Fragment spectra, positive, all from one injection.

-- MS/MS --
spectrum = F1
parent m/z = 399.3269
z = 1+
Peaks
79.0543	4
95.0861	3
99.0811	3
105.0710	6 "C8H9+"
107.0872	3
109.1019	8 "C8H13+"
119.0872	6
121.1017	3
123.1184	5
127.1105	3
135.1161	3
145.1022	13 "C11H13+"
147.1153	3
157.1017	4
159.1176	4
171.1196	3
185.1377	4
187.1478	2
201.1700	3
209.1138	3
213.1647	5 "C16H21+"
227.1835	3
231.1807	3
239.1858	2
241.1982	3
253.1983	3
255.2127	6 "C19H27+"
363.3075	10
364.3035	4
381.2651	3
381.3164	100 "C27H41O+"
382.3209	21
383.3300	5
397.2227	4
397.3159	3
399.3276	28 "precursor"
ID: Ion formula C27H43O2+; adduct and structure open. tR 4.1 min.
Candidates, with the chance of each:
  epoxy-7alpha-hydroxycholesterol, CC(CCC1OC1(C)C)C1CCC2C3C(O)C=C4CC(O)CCC4(C)C3CCC12C as [M+H-H2O]+ (0.19)
  Secalciferol, C=C1CCC(O)CC1=CC=C1CCCC2(C)C1CCC2C(C)CCC(O)C(C)(C)O as [M+H-H2O]+ (0.18)
  Calcitriol, C=C1C(=CC=C2CCCC3(C)C2CCC3C(C)CCCC(C)(C)O)CC(O)CC1O as [M+H-H2O]+ (0.10)
  Tacalcitol, C=C1C(=CC=C2CCCC3(C)C2CCC3C(C)CCC(O)C(C)C)CC(O)CC1O as [M+H-H2O]+ (0.05)
  C=C1C(=CC=C2C=CCC3(C)C2CCC3C(C)CCCC(C)(C)O)CCCC1O as [M+H]+ (0.04)
  other (0.44)

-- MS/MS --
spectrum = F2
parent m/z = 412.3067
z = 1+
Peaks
79.0530	2
81.0697	11 "C6H9+"
83.0499	4 "C5H7O+"
84.0216	2
85.0283	83 "C4H5O2+"
85.1013	2
86.0333	5
91.0555	3
93.0678	3
95.0829	3
103.0389	2
107.0855	2
113.0961	3
121.1005	5 "C9H13+"
123.1142	3
125.0968	4 "C8H13O+"
133.1001	2
135.1166	5 "C10H15+"
137.1314	3
144.1033	8 "C7H14NO2+"
145.0510	3
147.1168	4 "C11H15+"
149.0592	4 "C9H9O2+"
151.1462	3
191.1785	2
194.0986	2
239.0470	2
253.2154	2
271.2261	2
339.2542	3 "C20H35O4+"
395.2336	2
397.3123	6
410.1680	2
410.2913	13
412.3066	100 "precursor"
ID: [M+H]+ of CAR 16:2;O, C23H41NO5 (rule-based lipid annotation). tR 4.1 min.

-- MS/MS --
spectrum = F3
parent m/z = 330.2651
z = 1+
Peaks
81.0698	14 "C6H9+"
85.0650	4
91.0555	7 "C7H7+"
93.0341	4
93.0705	4
95.0816	4
101.0574	4
105.0336	13 "C7H5O+"
107.0869	4
109.0646	6 "C7H9O+"
109.1022	9 "C8H13+"
113.0971	5 "C7H13O+"
121.1021	6 "C9H13+"
123.0805	4
135.0791	4
136.1207	4
137.1009	5
147.0919	4
149.0602	100 "C9H9O2+"
149.1348	13
150.0643	13
160.9904	6
171.1008	5
178.1345	4
195.1380	6
204.0920	4
219.1775	4
231.0871	4
234.9724	4
244.0001	5
247.2542	4
251.0901	4
273.1981	5
277.2232	8
295.2417	4
296.2341	4
ID: Ion formula C18H36NO4+; adduct and structure open. tR 4.5 min.

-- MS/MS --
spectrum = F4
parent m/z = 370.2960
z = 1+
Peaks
79.0540	4 "C6H7+"
83.0851	4 "C6H11+"
85.0280	56 "C4H5O2+"
86.0288	2
95.0815	3
107.0859	2
113.0583	3
113.0978	2
132.0868	2
141.0690	2
142.0749	2
144.1045	6
146.1030	2
154.0600	2
165.0986	2
179.0062	2
185.1081	3
215.1182	2
225.1308	3
233.1854	2
239.0682	3
245.0712	2
245.0955	3
253.1090	2
255.0414	3
257.1563	3
265.1458	2
278.2312	3
284.1709	3
303.0356	3
311.2239	11 "C18H31O4+"
313.2350	8
332.1637	2
343.2477	3
354.8616	2
370.2957	100 "precursor"
ID: Ion formula C21H40NO4+; adduct and structure open. tR 4.6 min.

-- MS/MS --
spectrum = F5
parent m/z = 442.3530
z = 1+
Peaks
81.0693	2 "C6H9+"
83.0867	5 "C6H11+"
85.0061	1
85.0280	29 "C4H5O2+"
86.0320	1
86.0963	2 "C5H12N+"
95.0850	2 "C7H11+"
97.1037	1
103.0380	1
125.1365	2
132.1010	4
133.1014	1
135.1174	2 "C10H15+"
144.1024	2 "C7H14NO2+"
149.0585	2
154.9924	1
155.1071	1
157.0453	2
165.0873	3
179.1425	2
201.1059	1
204.0503	2
233.0803	1
263.2360	2
265.2481	1
275.1990	1
285.1868	1
285.2101	1
341.1436	2
345.6571	1
354.7081	1
365.2654	1
371.0806	3
383.2775	3
403.2071	1
442.3549	100 "precursor"
ID: Lipid: CAR 18:1;O (C25H47NO5, [M+H]+). The places of the oxygens and of any double bond are not determined. tR 4.9 min.

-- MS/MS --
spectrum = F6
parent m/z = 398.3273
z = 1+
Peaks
81.0695	4 "C6H9+"
83.0846	3
84.0912	2
85.0283	44 "C4H5O2+"
93.0707	2 "C7H9+"
105.0318	2
111.0792	2
115.0540	2
121.1007	2 "C9H13+"
125.0941	3
131.0843	2
133.1023	2 "C10H13+"
134.0241	2
135.1179	2 "C10H15+"
149.0585	2
149.0982	2
155.1041	3
171.1221	2
176.0741	2
185.1378	2
197.0142	2
217.1920	2
219.2108	2 "C16H27+"
227.1432	2
228.9029	2
232.1741	2
237.2230	3 "C16H29O+"
241.0824	2
328.1615	2
337.2556	2
339.2530	8 "C20H35O4+"
340.2640	2
360.1711	3
362.2711	2
383.2964	15
398.3269	100 "precursor"
ID: Ion formula C23H44NO4+; adduct and structure open. Likely class: Fatty Acyls. tR 4.9 min.

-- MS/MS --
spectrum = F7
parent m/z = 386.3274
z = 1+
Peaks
84.0802	4 "C5H10N+"
85.0284	62 "C4H5O2+"
86.0314	4
95.0844	1
144.1030	4 "C7H14NO2+"
225.2243	1
327.2530	14 "C19H35O4+"
328.2596	1
386.3280	100 "precursor"
ID: CAR 15:0, C22H43NO4, [M+H]+; acylcarnitine by its class-specific fragments. tR 5.0 min.

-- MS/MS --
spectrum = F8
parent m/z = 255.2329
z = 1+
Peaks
79.0539	11 "C6H7+"
81.0698	20 "C6H9+"
83.0489	9 "C5H7O+"
83.0852	64 "C6H11+"
85.1013	29 "C6H13+"
93.0698	19 "C7H9+"
95.0852	24 "C7H11+"
97.0645	38 "C6H9O+"
97.1004	38
101.0584	7
107.0850	22 "C8H11+"
109.1010	24 "C8H13+"
111.0812	26 "C7H11O+"
111.1170	22 "C8H15+"
115.0755	16 "C6H11O2+"
121.1017	37 "C9H13+"
123.1173	26 "C9H15+"
125.0962	33 "C8H13O+"
125.1334	8 "C9H17+"
135.1164	27 "C10H15+"
137.1335	13 "C10H17+"
139.1126	31 "C9H15O+"
139.1482	8 "C10H19+"
149.1328	45
150.1390	7
153.1281	23 "C10H17O+"
157.1241	8
163.0782	8
163.1490	35
167.1455	27
177.1660	20
181.1595	25 "C12H21O+"
219.2122	100 "C16H27+"
220.2154	23
237.2228	51 "C16H29O+"
238.2260	13
ID: Ion formula C16H31O2+; adduct and structure open. Likely class: Fatty Acyls. tR 5.1 min.

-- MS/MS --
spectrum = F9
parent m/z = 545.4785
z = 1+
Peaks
81.0691	7 "C6H9+"
83.0852	10 "C6H11+"
85.1009	4
93.0700	3
95.0859	7 "C7H11+"
97.0650	7 "C6H9O+"
97.1012	11 "C7H13+"
107.0863	5 "C8H11+"
109.1001	5
111.0789	7
111.1159	4
121.1015	9 "C9H13+"
123.1171	6 "C9H15+"
125.0960	5 "C8H13O+"
127.1484	4
129.0922	4 "C7H13O2+"
135.1172	12 "C10H15+"
137.1334	4 "C10H17+"
139.1117	7 "C9H15O+"
143.1065	5 "C8H15O2+"
149.1345	9
153.1279	7 "C10H17O+"
157.1230	6 "C9H17O2+"
163.1495	11 "C12H19+"
167.1427	6 "C11H19O+"
171.1386	7 "C10H19O2+"
177.1648	3
181.1600	3
185.1535	5 "C11H21O2+"
199.1689	3
219.2123	27 "C16H27+"
220.2130	5
237.2223	47 "C16H29O+"
238.2288	11
255.2337	100 "C16H31O2+"
256.2376	14
ID: Ion formula C32H65O6+; adduct and structure open. Likely class: Fatty Acyls. tR 5.1 min.

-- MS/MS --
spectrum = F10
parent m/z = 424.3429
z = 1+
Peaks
80.0591	2
81.0689	4
83.0856	5 "C6H11+"
85.0283	59 "C4H5O2+"
86.0987	2
95.0833	2
97.0938	2
100.0871	2
104.1057	2
107.0840	2
109.0648	2
111.1133	3
120.0430	2
121.0997	2
125.0961	2
128.0582	2
137.0227	2
143.0410	3
149.0599	2
150.0624	2
169.0987	2
169.1234	2
175.0282	2
193.1447	2
222.0779	3
232.0889	3
237.1645	2
263.2410	3
274.1901	2
289.1823	2
327.1846	2
343.1777	2
365.1371	3
373.7492	2
404.2194	2
424.3431	100 "precursor"
ID: Ion formula C25H46NO4+; adduct and structure open. Likely class: Fatty Acyls. tR 5.2 min.

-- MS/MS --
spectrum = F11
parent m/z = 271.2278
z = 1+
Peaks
79.0544	7 "C6H7+"
81.0691	13 "C6H9+"
83.0858	21 "C6H11+"
85.1008	31 "C6H13+"
95.0859	11 "C7H11+"
97.1015	20 "C7H13+"
98.1040	6
107.0865	17 "C8H11+"
109.1026	14
111.1164	12 "C8H15+"
113.0966	100 "C7H13O+"
114.1002	7
121.0994	8
123.1175	6 "C9H15+"
125.1332	6 "C9H17+"
133.0993	6
135.1139	6
137.1324	10 "C10H17+"
141.0884	6
147.1182	10 "C11H15+"
149.1334	8 "C11H17+"
151.1111	8
152.1524	5
153.1279	5 "C10H17O+"
161.1305	6
165.1253	5
169.1582	6 "C11H21O+"
179.1442	8
207.2084	6
217.1961	34 "C16H25+"
218.1976	7
225.2234	43
235.2082	33
236.2098	7
253.2192	12
271.2281	59 "precursor"
ID: C16H31O3+; most likely C16H30O3 as [M+H]+. No structure assigned. tR 5.3 min.
Candidates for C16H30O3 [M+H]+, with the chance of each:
  10-keto palmitic acid, CCCCCCC(=O)CCCCCCCCC(=O)O (0.27)
  other (0.73)

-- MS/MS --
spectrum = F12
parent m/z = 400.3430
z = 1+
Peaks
85.0282	53 "C4H5O2+"
86.0316	2
95.0877	1
105.0333	8 "C7H5O+"
118.0864	3 "C5H12NO2+"
144.1012	2
163.0760	30 "C10H11O2+"
164.0786	3
271.1555	5
341.2735	11
342.2787	3
343.2718	1
400.3441	100 "precursor"
ID: Ion formula C23H46NO4+; adduct and structure open. Likely class: Fatty Acyls. tR 5.4 min.

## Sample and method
Organism or sample type: Homo sapiens
Instrument: maXis
Cesarean delivery: No
Treatment: antibiotic use: <1 month
Material: stool
Extract: 90% ethanol
Clinical group: rotavirus vaccine non-responder
Dataset: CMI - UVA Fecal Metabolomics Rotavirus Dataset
